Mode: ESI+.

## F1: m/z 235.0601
235.0600	100	C12H11O5+ precursor
193.0496	12	C10H9O4+ (C2H2O lost)
217.0499	6	C12H9O4+ (H2O lost)
151.0390	5	C8H7O3+ (C4H4O2 lost)
191.0707	5	C11H11O3+ (CO2 lost)
179.1067	5
57.0704	4
161.0601	4	C10H9O2+ (C2H2O3 lost)
190.0626	3	C11H10O3+•
121.0839	3
189.0546	2	C11H9O3+ (CH2O2 lost)
Interpretation: C12H11O5+; most likely C12H10O5 as [M+H]+. No structure assigned. (p = 0.97). Elutes at 150 s.

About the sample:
Organisms in the study include: Botrytis cinerea, Bacillus subtilis
MS platform: Q Exactive HF
Sample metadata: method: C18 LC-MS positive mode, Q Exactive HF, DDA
Data set: Botrytis-Bacillus - Interaction
Tags: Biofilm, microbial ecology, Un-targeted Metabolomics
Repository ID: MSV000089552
